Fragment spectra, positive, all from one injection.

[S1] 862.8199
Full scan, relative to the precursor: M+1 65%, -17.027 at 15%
81.0703 9 C6H9+
83.0859 26 C6H11+
85.1015 22 C6H13+
95.0859 10 C7H11+
97.1014 29 C7H13+
99.1169 4
109.1012 8 C8H13+
111.1169 15 C8H15+
121.1014 4
123.1167 5 C9H15+
125.1324 5 C9H17+
265.2524 4 C18H33O+
307.2985 5
563.5389 100 C37H71O3+
577.5184 25 C37H69O4+
589.5546 69 C39H73O3+
591.5751 7
603.5343 10
Annotation?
Likely formula C55H104O5 ([M+NH4]+, ion C55H108NO5+). Class: Glycerolipids. Estimated probability 0.99. Eluted at 18.0 min. CE 25.

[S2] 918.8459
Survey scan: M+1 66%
81.0702 12 C6H9+
83.0858 10 C6H11+
95.0857 17 C7H11+
97.1015 10 C7H13+
109.1013 12 C8H13+
121.1011 7 C9H13+
135.1165 7 C10H15+
265.2518 10 C18H33O+
563.5037 7 C36H67O4+
577.5181 17 C37H69O4+
591.5335 34 C38H71O4+
603.5334 23 C39H71O4+
605.5491 43 C39H73O4+
617.5491 36 C40H73O4+
619.5643 100
631.5643 16
633.5780 10
645.5803 27 C42H77O4+
What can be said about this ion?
triacylglycerol; TG 55:2; C58H108O6; [M+NH4]+. Eluted at 18.0 min. CE 25.

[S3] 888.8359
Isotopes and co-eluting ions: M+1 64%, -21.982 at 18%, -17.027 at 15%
81.0703 10 C6H9+
83.0859 27 C6H11+
85.1014 23 C6H13+
95.0858 13 C7H11+
97.1014 30 C7H13+
109.1014 10 C8H13+
111.1169 18 C8H15+
121.1007 5 C9H13+
125.1324 5 C9H17+
307.2976 5
535.5053 10
563.5378 33
589.5543 100 C39H73O3+
591.5721 8 C39H75O3+
603.5340 26 C39H71O4+
615.5695 20 C41H75O3+
617.5851 13 C41H77O3+
629.5510 10
Annotation?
Likely formula C57H106O5 ([M+NH4]+, ion C57H110NO5+). Estimated probability 0.98. Eluted at 18.0 min. CE 25.

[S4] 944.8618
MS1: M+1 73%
81.0703 14 C6H9+
83.0860 12 C6H11+
95.0858 19 C7H11+
97.1014 12 C7H13+
109.1012 12 C8H13+
121.1010 10 C9H13+
135.1166 10 C10H15+
589.5164 12
591.5344 13 C38H71O4+
603.5331 26 C39H71O4+
605.5486 22
617.5487 44 C40H73O4+
619.5659 9 C40H75O4+
631.5649 39 C41H75O4+
643.5646 21 C42H75O4+
645.5803 100 C42H77O4+
659.5958 13 C43H79O4+
671.5952 12
Annotation?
[M+NH4]+ of TG 57:3, C60H110O6 (rule-based lipid annotation). Eluted at 18.0 min. CE 25.

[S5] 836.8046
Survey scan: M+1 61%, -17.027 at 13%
83.0858 6 C6H11+
85.1015 31 C6H13+
95.0858 5 C7H11+
97.1013 6 C7H13+
99.1171 8 C7H15+
109.1018 4
111.1172 5 C8H15+
113.1326 3
213.9168 4
239.2364 4
265.2528 3
537.4357 4
537.5232 49 C35H69O3+
551.5037 5 C35H67O4+
563.5386 100 C37H71O3+
565.5597 3
577.5176 25
591.5717 6 C39H75O3+
Identity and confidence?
Likely formula C53H102O5 ([M+NH4]+, ion C53H106NO5+). Class: Glycerolipids. Estimated probability 0.99. Eluted at 18.0 min. CE 25.

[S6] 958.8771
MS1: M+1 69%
81.0702 9 C6H9+
83.0859 9 C6H11+
95.0858 12 C7H11+
97.1014 8 C7H13+
109.1013 8 C8H13+
111.1167 4 C8H15+
121.1011 6 C9H13+
123.1167 5 C9H15+
135.1165 6 C10H15+
265.2520 10 C18H33O+
293.2826 4
575.5029 11 C37H67O4+
577.5164 6
603.5333 41 C39H71O4+
631.5646 52 C41H75O4+
659.5960 100 C43H79O4+
685.6122 5 C45H81O4+
687.6270 10 C45H83O4+
Annotation?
Level 3: TG 58:3 | C61H112O6 | [M+NH4]+. Sum composition; the individual chains are not resolved. Eluted at 18.0 min. CE 25.

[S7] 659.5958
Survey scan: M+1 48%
81.0703 15 C6H9+
83.0859 15 C6H11+
85.1015 3 C6H13+
93.0702 3 C7H9+
95.0858 18 C7H11+
97.1014 15 C7H13+
107.0858 3 C8H11+
109.1012 12 C8H13+
111.1169 7 C8H15+
121.1012 8 C9H13+
123.1168 7 C9H15+
135.1166 8 C10H15+
137.1322 3 C10H17+
149.1322 4 C11H17+
265.2520 5 C18H33O+
293.2831 4
321.3144 7 C22H41O+
659.5956 100 precursor
Identity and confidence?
Composition C43H79O4+; not identified further. Estimated probability 0.99. Co-elutes with S6, which gives this ion as a fragment: possibly formed in the source. Eluted at 18.0 min. CE 25.

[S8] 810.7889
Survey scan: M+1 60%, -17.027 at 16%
85.1016 26 C6H13+
95.0857 3 C7H11+
99.1169 7 C7H15+
109.1013 2 C8H13+
113.1328 3 C8H17+
127.1479 2 C9H19+
239.2365 5 C16H31O+
523.4726 2
537.5229 100 C35H69O3+
551.5026 22
565.5570 6
Identity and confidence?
TG O-48:0, C51H100O5, [M+NH4]+ (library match). Eluted at 18.0 min. CE 25.

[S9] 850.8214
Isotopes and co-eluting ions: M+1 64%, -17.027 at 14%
81.0704 10 C6H9+
83.0859 15 C6H11+
85.1016 48 C6H13+
95.0859 13 C7H11+
97.1014 16 C7H13+
99.1170 10 C7H15+
109.1013 9 C8H13+
111.1170 9 C8H15+
123.1165 5 C9H15+
239.2358 7
265.2514 6
369.3490 9
549.4868 6
551.5411 70 C36H71O3+
563.5394 63 C37H71O3+
565.5130 9
577.5416 100
591.5370 18
Which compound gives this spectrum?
Composition C54H108NO5+; not identified further. Class: Glycerolipids. Estimated probability 0.96. Eluted at 18.0 min. CE 25.

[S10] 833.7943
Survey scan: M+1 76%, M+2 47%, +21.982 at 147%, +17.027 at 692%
81.0704 18 C6H9+
83.0859 35 C6H11+
85.1015 100 C6H13+
95.0859 21 C7H11+
97.1014 40 C7H13+
99.1170 18 C7H15+
109.1015 14 C8H13+
111.1170 22 C8H15+
113.1325 10 C8H17+
125.1325 9 C9H17+
184.0731 16 C9H12O4+•
257.2470 15 C16H33O2+
271.2626 11 C17H35O2+
551.5399 73 C36H71O3+
563.5396 68 C37H71O3+
565.5137 12
577.5541 95 C38H73O3+
591.5318 26
What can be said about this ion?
Best ion formula, uncertain: C54H105O5+. Eluted at 18.1 min. CE 25.

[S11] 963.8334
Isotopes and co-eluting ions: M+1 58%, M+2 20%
81.0703 1 C6H9+
83.0858 1 C6H11+
95.0858 1 C7H11+
97.1015 1 C7H13+
109.1014 1 C8H13+
135.1165 1 C10H15+
265.2515 1
597.4836 1
599.4983 1
603.5342 2
625.5152 4 C39H70NaO4+
631.5642 2 C39H76NaO4+
653.5465 4 C41H74NaO4+
659.5958 5
681.5779 7 C43H78NaO4+
707.5924 1
709.6149 1 C47H81O4+
963.8319 100 precursor
Which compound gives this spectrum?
Best ion formula, uncertain: C61H112NaO6+. Eluted at 18.1 min. CE 25.

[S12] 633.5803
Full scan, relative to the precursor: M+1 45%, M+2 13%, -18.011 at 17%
81.0703 13 C6H9+
83.0859 12 C6H11+
85.1015 8 C6H13+
95.0858 20 C7H11+
97.1014 13 C7H13+
109.1013 12 C8H13+
111.1169 6 C8H15+
121.1012 4 C9H13+
123.1167 6 C9H15+
125.1325 2 C9H17+
135.1166 4 C10H15+
137.1324 3 C10H17+
149.1322 2 C11H17+
239.2365 3 C16H31O+
265.2503 2
293.2824 3
321.3145 3 C22H41O+
633.5793 100 precursor
What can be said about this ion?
Composition C41H77O4+; not identified further. Class: Glycerolipids. Estimated probability 0.94. Eluted at 18.1 min. CE 25.

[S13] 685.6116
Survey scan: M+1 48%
79.0546 2 C6H7+
81.0703 17 C6H9+
83.0859 11 C6H11+
93.0702 4 C7H9+
95.0858 21 C7H11+
97.1014 10 C7H13+
107.0857 4 C8H11+
109.1013 12 C8H13+
111.1169 4 C8H15+
121.1011 10 C9H13+
123.1168 6 C9H15+
135.1167 9 C10H15+
137.1323 3 C10H17+
149.1323 5 C11H17+
247.2418 2 C18H31+
265.2521 6 C18H33O+
347.3304 5 C24H43O+
685.6110 100 precursor
What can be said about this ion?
Composition C45H81O4+; not identified further. Estimated probability 0.98. Eluted at 18.1 min. CE 25.

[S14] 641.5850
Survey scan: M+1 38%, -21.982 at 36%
81.0703 16 C6H9+
83.0859 42 C6H11+
85.1015 61 C6H13+
93.0703 5 C7H9+
95.0858 20 C7H11+
97.1014 45 C7H13+
99.1171 10 C7H15+
107.0854 5 C8H11+
109.1013 14 C8H13+
111.1169 22 C8H15+
113.1326 5 C8H17+
121.1009 9 C9H13+
123.1168 7 C9H15+
125.1324 7 C9H17+
127.1483 4 C9H19+
135.1166 6 C10H15+
163.1478 3 C12H19+
641.5852 100 precursor
What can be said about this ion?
Formula only (level 4): ion C43H77O3+; adduct uncertain. Eluted at 18.1 min. CE 25.

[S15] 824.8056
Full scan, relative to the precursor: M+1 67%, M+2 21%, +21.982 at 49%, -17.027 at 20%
81.0702 3
83.0858 6 C6H11+
85.1015 38 C6H13+
95.0857 8 C7H11+
97.1016 6 C7H13+
99.1171 8 C7H15+
109.1014 6 C8H13+
113.1327 4 C8H17+
127.1479 4 C9H19+
141.1632 4
184.0725 4
239.2365 7 C16H31O+
369.3513 11 C27H45+
523.4799 3
537.5242 44 C35H69O3+
551.5411 100 C36H71O3+
565.5170 19
579.5681 4
What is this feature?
Likely formula C52H102O5 ([M+NH4]+, ion C52H106NO5+). Estimated probability 0.99. Eluted at 18.1 min. CE 25.

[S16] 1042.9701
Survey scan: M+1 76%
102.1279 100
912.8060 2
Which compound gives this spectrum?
Composition C67H128NO6+; not identified further. Class: Glycerolipids. Estimated probability 0.90. Eluted at 18.1 min. CE 25.

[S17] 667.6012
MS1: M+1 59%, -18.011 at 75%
81.0703 10 C6H9+
83.0859 14 C6H11+
85.1015 88 C6H13+
93.0700 4 C7H9+
95.0859 11 C7H11+
97.1014 14 C7H13+
99.1171 13 C7H15+
107.0855 3
109.1012 7 C8H13+
111.1167 7 C8H15+
113.1326 8 C8H17+
121.1012 5 C9H13+
123.1165 4 C9H15+
127.1477 5 C9H19+
135.1165 5 C10H15+
141.1636 5 C10H21+
155.1794 4 C11H23+
667.6006 100 precursor
What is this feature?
Best ion formula, uncertain: C45H79O3+. Another ion of the same compound would help confirm this. Estimated probability 0.64. Eluted at 18.1 min. CE 25.

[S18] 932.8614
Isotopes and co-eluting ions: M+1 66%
81.0703 11 C6H9+
83.0859 12 C6H11+
95.0858 16 C7H11+
97.1013 10 C7H13+
109.1013 12 C8H13+
111.1170 5 C8H15+
121.1010 7 C9H13+
123.1167 7 C9H15+
135.1164 7 C10H15+
265.2522 9 C18H33O+
549.4827 7
577.5167 29
603.5325 31
605.5491 46 C39H73O4+
631.5645 35 C41H75O4+
633.5801 100 C41H77O4+
659.5959 36 C43H79O4+
661.6138 7 C43H81O4+
Identity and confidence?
[M+NH4]+ of TG 56:2, C59H110O6 (rule-based lipid annotation). Eluted at 18.1 min. CE 25.

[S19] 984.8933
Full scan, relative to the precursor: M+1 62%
81.0702 13 C6H9+
83.0859 9 C6H11+
95.0858 17 C7H11+
97.1013 9 C7H13+
109.1013 11 C8H13+
111.1170 5 C8H15+
121.1012 9 C9H13+
135.1167 8 C10H15+
265.2520 10 C18H33O+
339.2888 6 C21H39O3+
601.5182 11 C39H69O4+
603.5334 43 C39H71O4+
629.5516 7 C41H73O4+
631.5642 27
657.5808 25 C43H77O4+
659.5952 9
685.6113 100 C45H81O4+
687.6274 13 C45H83O4+
Which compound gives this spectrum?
[M+NH4]+ of TG 60:4, C63H114O6 (rule-based lipid annotation). Eluted at 18.1 min. CE 25.

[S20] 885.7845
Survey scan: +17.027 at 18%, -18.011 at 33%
81.0703 1 C6H9+
83.0859 1 C6H11+
85.1015 2 C6H13+
95.0857 1 C7H11+
97.1015 1 C7H13+
109.1012 1 C8H13+
111.1168 1 C8H15+
123.1164 1 C9H15+
239.2364 1 C16H31O+
551.5034 2 C35H67O4+
563.5391 1
573.4844 2 C35H66NaO4+
579.5333 6
601.5154 8 C37H70NaO4+
603.5666 1
607.5652 4
629.5464 6 C39H74NaO4+
885.7859 100 precursor
What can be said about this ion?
Best ion formula, uncertain: C55H106NaO6+. Eluted at 18.1 min. CE 25.

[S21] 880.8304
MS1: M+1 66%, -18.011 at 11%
81.0692 5 C6H9+
83.0848 5 C6H11+
85.1004 6 C6H13+
95.0857 10 C7H11+
97.1014 5 C7H13+
109.1012 7 C8H13+
111.1167 2
123.1166 4 C9H15+
137.1322 3
239.2361 6 C16H31O+
267.2674 4
523.4711 3
551.5023 21 C35H67O4+
579.5332 100 C37H71O4+
607.5646 75 C39H75O4+
635.5962 4
Which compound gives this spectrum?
Lipid: TG 52:0 (C55H106O6, [M+NH4]+). Eluted at 18.1 min. CE 25.

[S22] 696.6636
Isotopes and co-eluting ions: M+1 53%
95.0857 5 C7H11+
109.1012 5 C8H13+
121.1011 3
123.1166 3
135.1167 8 C10H15+
147.1165 11 C11H15+
149.1322 5 C11H17+
161.1322 12 C12H17+
175.1478 5 C13H19+
189.1629 4 C14H21+
203.1793 3
215.1792 4
233.2264 4
243.2101 7 C18H27+
257.2260 3
259.2414 4
287.2725 3
369.3507 100 C27H45+
What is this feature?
Lipid: CE 20:1 (C47H82O2, [M+NH4]+). The chain is known only by its carbons and double bonds. Eluted at 18.1 min. CE 25.

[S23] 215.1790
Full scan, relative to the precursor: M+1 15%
81.0702 2 C6H9+ (C10H14 lost)
83.0859 1 C6H11+ (C10H12 lost)
93.0703 1 C7H9+ (C9H14 lost)
95.0857 3 C7H11+ (C9H12 lost)
105.0700 3 C8H9+ (C8H14 lost)
107.0856 3 C8H11+ (C8H12 lost)
109.1013 1 C8H13+ (C8H10 lost)
119.0855 4 C9H11+ (C7H12 lost)
121.1011 3 C9H13+ (C7H10 lost)
131.0853 1 C10H11+ (C6H12 lost)
133.1010 8 C10H13+ (C6H10 lost)
135.1165 2 C10H15+ (C6H8 lost)
145.1008 4 C11H13+ (C5H10 lost)
147.1165 2 C11H15+ (C5H8 lost)
159.1164 7 C12H15+ (C4H8 lost)
173.1320 3 C13H17+ (C3H6 lost)
187.1480 2 C14H19+ (C2H4 lost)
215.1788 100 precursor
What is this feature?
Composition C16H23+; not identified further. Estimated probability 1.00. Eluted at 18.1 min. CE 25.

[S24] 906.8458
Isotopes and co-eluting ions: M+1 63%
81.0703 10 C6H9+
83.0859 10 C6H11+
85.1016 8 C6H13+
95.0858 19 C7H11+
97.1014 11 C7H13+
109.1013 11 C8H13+
123.1168 7 C9H15+
135.1168 4 C10H15+
239.2368 7 C16H31O+
265.2522 6 C18H33O+
549.4831 5
551.5023 10 C35H67O4+
577.5180 46 C37H69O4+
579.5325 26
605.5491 100 C39H73O4+
607.5648 76 C39H75O4+
633.5803 71 C41H77O4+
661.6112 6 C43H81O4+
Best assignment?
triacylglycerol; TG 54:1; C57H108O6; [M+NH4]+. Eluted at 18.1 min. CE 25.

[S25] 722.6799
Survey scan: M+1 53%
95.0858 4 C7H11+
109.1013 5 C8H13+
121.1009 3
123.1170 3
135.1167 8 C10H15+
147.1165 12 C11H15+
149.1324 5 C11H17+
161.1322 14 C12H17+
175.1477 6 C13H19+
189.1634 5 C14H21+
215.1790 4 C16H23+
229.1947 3
233.2260 5 C17H29+
243.2102 6 C18H27+
257.2262 4
259.2415 4 C19H31+
287.2716 4
369.3507 100 C27H45+
What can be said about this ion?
Lipid: CE 22:2 (C49H84O2, [M+NH4]+). Eluted at 18.1 min. CE 25.

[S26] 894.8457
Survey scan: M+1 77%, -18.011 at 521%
81.0702 14 C6H9+
83.0859 13 C6H11+
85.1016 10 C6H13+
95.0858 20 C7H11+
97.1014 14 C7H13+
109.1013 16 C8H13+
111.1170 8 C8H15+
123.1169 11 C9H15+
137.1322 6 C10H17+
239.2366 7 C16H31O+
551.5017 10
565.5176 39 C36H69O4+
579.5330 45
593.5491 100 C38H73O4+
607.5645 54 C39H75O4+
621.5801 84 C40H77O4+
635.5961 8 C41H79O4+
649.6103 6
Identity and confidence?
Level 3: TG 53:0 | C56H108O6 | [M+NH4]+. Eluted at 18.1 min. CE 25.

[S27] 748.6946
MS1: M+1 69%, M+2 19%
95.0858 4 C7H11+
109.1012 5 C8H13+
121.1010 3
135.1165 10 C10H15+
147.1164 13 C11H15+
149.1321 6 C11H17+
161.1320 13 C12H17+
175.1478 7 C13H19+
184.0734 3
189.1635 4 C14H21+
203.1789 4 C15H23+
215.1789 5 C16H23+
233.2263 4
243.2103 6 C18H27+
257.2256 4
259.2413 4
287.2730 3
369.3506 100 C27H45+
What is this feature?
CE 24:3, C51H86O2, [M+NH4]+; cholesteryl ester by its class-specific fragments. Eluted at 18.2 min. CE 25.

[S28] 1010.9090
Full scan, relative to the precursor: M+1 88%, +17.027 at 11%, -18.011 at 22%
81.0703 36 C6H9+
83.0860 24 C6H11+
95.0858 45 C7H11+
97.1013 24 C7H13+
109.1013 30 C8H13+
121.1011 25 C9H13+
339.2879 26
627.5335 40 C41H71O4+
631.5638 28
655.5643 27 C43H75O4+
657.5801 26 C43H77O4+
659.5967 43 C43H79O4+
683.5964 32 C45H79O4+
685.6121 34 C45H81O4+
687.6275 70 C45H83O4+
711.6270 100 C47H83O4+
713.6435 21 C47H85O4+
737.6431 23 C49H85O4+
What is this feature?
Lipid: TG 62:5 (C65H116O6, [M+NH4]+). Eluted at 18.2 min. CE 25.

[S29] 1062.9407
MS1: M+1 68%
81.0703 52 C6H9+
83.0860 32 C6H11+
95.0858 62 C7H11+
97.1014 30 C7H13+
109.1012 38 C8H13+
121.1012 32 C9H13+
123.1167 20 C9H15+
131.0853 18 C10H11+
135.1167 29 C10H15+
265.2523 21 C18H33O+
341.2816 19
605.5483 32
631.5646 23 C41H75O4+
679.5637 53
687.6273 82 C45H83O4+
735.6282 27 C49H83O4+
763.6581 100 C51H87O4+
789.6750 17 C53H89O4+
What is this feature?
Likely formula C69H120O6 ([M+NH4]+, ion C69H124NO6+). Estimated probability 0.98. Eluted at 18.2 min. CE 25.

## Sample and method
Organism or sample type: Homo sapiens
MS platform: ABI Sciex 6600 TripleTOF
Study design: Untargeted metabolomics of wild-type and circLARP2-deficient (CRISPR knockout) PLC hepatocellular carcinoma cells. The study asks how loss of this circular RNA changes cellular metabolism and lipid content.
Material: Cultured cells
Genotype: circLARP2 knockout
Strain: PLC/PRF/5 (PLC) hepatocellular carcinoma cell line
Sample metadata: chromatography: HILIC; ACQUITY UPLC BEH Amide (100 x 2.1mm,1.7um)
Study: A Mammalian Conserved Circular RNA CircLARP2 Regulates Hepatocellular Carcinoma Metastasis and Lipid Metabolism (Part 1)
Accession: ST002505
